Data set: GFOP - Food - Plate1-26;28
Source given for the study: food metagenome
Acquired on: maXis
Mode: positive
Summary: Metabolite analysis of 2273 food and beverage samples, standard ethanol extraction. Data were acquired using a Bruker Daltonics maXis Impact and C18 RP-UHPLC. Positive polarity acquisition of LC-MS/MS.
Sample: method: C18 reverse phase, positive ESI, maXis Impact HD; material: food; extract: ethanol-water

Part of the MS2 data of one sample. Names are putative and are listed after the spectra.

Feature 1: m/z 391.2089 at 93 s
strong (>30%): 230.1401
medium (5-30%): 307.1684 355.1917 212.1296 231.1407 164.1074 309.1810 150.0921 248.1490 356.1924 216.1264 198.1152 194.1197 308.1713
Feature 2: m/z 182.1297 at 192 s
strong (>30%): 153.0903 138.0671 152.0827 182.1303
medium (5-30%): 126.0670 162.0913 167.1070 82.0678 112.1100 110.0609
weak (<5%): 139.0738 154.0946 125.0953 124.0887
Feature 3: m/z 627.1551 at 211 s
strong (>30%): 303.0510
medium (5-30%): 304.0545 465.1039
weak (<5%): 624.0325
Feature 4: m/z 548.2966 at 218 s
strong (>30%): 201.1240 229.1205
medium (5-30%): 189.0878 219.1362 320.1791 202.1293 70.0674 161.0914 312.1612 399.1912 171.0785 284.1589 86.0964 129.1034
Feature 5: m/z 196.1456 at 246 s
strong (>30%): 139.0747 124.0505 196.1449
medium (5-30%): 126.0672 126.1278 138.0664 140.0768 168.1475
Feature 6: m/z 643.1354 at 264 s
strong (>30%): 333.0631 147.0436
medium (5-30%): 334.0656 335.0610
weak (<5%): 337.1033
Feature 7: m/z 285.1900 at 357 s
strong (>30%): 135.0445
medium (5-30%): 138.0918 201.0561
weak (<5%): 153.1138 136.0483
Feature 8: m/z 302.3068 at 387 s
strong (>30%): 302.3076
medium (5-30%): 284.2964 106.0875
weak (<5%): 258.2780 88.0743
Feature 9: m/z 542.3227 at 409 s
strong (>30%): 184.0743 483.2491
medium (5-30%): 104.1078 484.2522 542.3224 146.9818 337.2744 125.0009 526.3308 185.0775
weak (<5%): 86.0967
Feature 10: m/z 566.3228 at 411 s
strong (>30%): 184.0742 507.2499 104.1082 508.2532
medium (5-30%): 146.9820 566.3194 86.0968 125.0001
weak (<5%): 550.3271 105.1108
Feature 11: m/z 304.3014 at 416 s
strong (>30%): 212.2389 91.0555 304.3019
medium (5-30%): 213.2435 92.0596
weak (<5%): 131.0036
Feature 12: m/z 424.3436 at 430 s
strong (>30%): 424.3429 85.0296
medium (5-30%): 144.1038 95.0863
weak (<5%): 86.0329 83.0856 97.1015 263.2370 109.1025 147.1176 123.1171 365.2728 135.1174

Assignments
1 (391.2089): Ion C17H31N2O8+, likely [M+H]+ of C17H30N2O8; structure open. Likely class: Carboxylic acids and derivatives. Confidence 0.93.
Peaks:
  150.0921 C9H12NO+
  164.1074 C10H14NO+
  194.1197 C11H16NO2+
  212.1296 C11H18NO3+
  230.1401 C11H20NO4+
  307.1684 C16H23N2O4+ (loss of CH8O4)
  309.1810 C16H25N2O4+ (loss of CH6O4)
Ranked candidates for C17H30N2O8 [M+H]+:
  CC(C)CC(NCC(=O)C(O)C(O)C(O)CO)C(=O)N1CCCC1C(=O)O (in silico) 0.17
  CCC(C)C(NCC(=O)C(O)C(O)C(O)CO)C(=O)N1CCCC1C(=O)O (in silico) 0.03
  none of these 0.80
2 (182.1297): Ion C9H16N3O+, likely [M+H]+ of C9H15N3O; structure open. Confidence 0.99.
Peaks:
  110.0609 C6H8NO+ (loss of C3H8N2)
  126.0670 C5H8N3O+ (loss of C4H8)
  138.0671 C6H8N3O+ (loss of C3H8)
  152.0827 C7H10N3O+ (loss of C2H6)
  153.0903 C7H11N3O+•
  182.1303 C9H16N3O+ precursor
3 (627.1551): Ion formula C27H31O17+; adduct and structure open. Likely class: Flavonoids. Confidence 0.99.
Peaks:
  303.0510 C15H11O7+
  465.1039 C21H21O12+
Ranked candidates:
  Delphinidin 3,5-diglucoside, OCC1OC(Oc2cc3c(OC4OC(CO)C(O)C(O)C4O)cc(O)cc3[o+]c2-c2cc(O)c(O)c(O)c2)C(O)C(O)C1O as [M]+ 0.18
  q-Gal-glu, O=c1c(OC2OC(CO)C(O)C(O)C2O)c(-c2ccc(O)c(O)c2)oc2cc(OC3OC(CO)C(O)C(O)C3O)cc(O)c12 as [M+H]+ 0.08
  none of these 0.74
4 (548.2966): Ion C23H42N5O10+, likely [M+H]+ of C23H41N5O10; structure open.
Peaks:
  86.0964 C5H12N+
  129.1034 C6H13N2O+
  171.0785 C7H11N2O3+
  189.0878 C7H13N2O4+
  201.1240 C9H17N2O3+
  219.1362 C9H19N2O4+
  229.1205 C10H17N2O4+
  284.1589 C8H22N5O6+
5 (196.1456): Ion C10H18N3O+, likely [M+H]+ of C10H17N3O; structure open. Confidence 0.93.
Peaks:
  124.0505 C5H6N3O+ (loss of C5H12)
  126.0672 C5H8N3O+ (loss of C5H10)
  126.1278 C8H16N+ (loss of C2H2N2O)
  138.0664 C6H8N3O+ (loss of C4H10)
  139.0747 C6H9N3O+•
  196.1449 C10H18N3O+ precursor
Ranked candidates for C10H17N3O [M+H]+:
  CCCCCC=C1C(=O)NC(=N)N1C (in silico) 0.15
  4-[[methyl(pentyl)amino]methylidene]-1H-imidazol-5-one, CCCCCN(C)C=C1N=CNC1=O 0.06
  2-amino-4-methyl-5-(3-methylbutyl)-1H-pyrimidin-6-one, Cc1nc(N)[nH]c(=O)c1CCC(C)C 0.04
  none of these 0.75
6 (643.1354): Ion formula C24H28N8NaO8S2+; adduct and structure open.
Peaks:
  147.0436 C7H5N3O+•
7 (285.1900): Not annotated.
8 (302.3068): Ion formula C18H40NO2+; adduct and structure open. Confidence 1.00.
Peaks:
  284.2964 C18H38NO+ (loss of H2O)
  302.3076 C18H40NO2+ precursor
9 (542.3227): Ion formula C26H50NNaO7P+; adduct and structure open. Likely class: Glycerophospholipids. Confidence 0.97.
Peaks:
  86.0967 C5H12N+
  104.1078 C5H14NO+
  146.9818 C2H5NaO4P+
  483.2491 C23H41NaO7P+ (loss of C3H9N)
  542.3224 C26H50NNaO7P+ precursor
10 (566.3228): Ion formula C28H50NNaO7P+; adduct and structure open. Likely class: Glycerophospholipids. Confidence 1.00.
Peaks:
  86.0968 C5H12N+
  104.1082 C5H14NO+
  146.9820 C2H5NaO4P+
  507.2499 C25H41NaO7P+ (loss of C3H9N)
  566.3194 C28H50NNaO7P+ precursor
11 (304.3014): [M]+ of C21H38N: Benzododecinium, CCCCCCCCCCCC[N+](C)(C)Cc1ccccc1, or an isomer much like it. Likely class: Benzene and substituted derivatives. Confidence 0.97.
Peaks:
  91.0555 C7H7+
  212.2389 C14H30N+ (loss of C7H8)
  304.3019 C21H38N+ precursor
Ranked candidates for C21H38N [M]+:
  Benzododecinium, CCCCCCCCCCCC[N+](C)(C)Cc1ccccc1 0.97
  none of these 0.03
12 (424.3436): acylcarnitine; CAR 18:2; C25H45NO4; [M+H]+. The chain is known only by its carbons and double bonds.
Peaks:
  83.0856 C6H11+
  85.0296 C4H5O2+
  95.0863 C7H11+
  97.1015 C7H13+
  109.1025 C8H13+
  123.1171 C9H15+
  135.1174 C10H15+
  144.1038 C7H14NO2+
  147.1176 C11H15+
  263.2370 C18H31O+
  365.2728 C22H37O4+ (loss of C3H9N)
  424.3429 C25H46NO4+ precursor
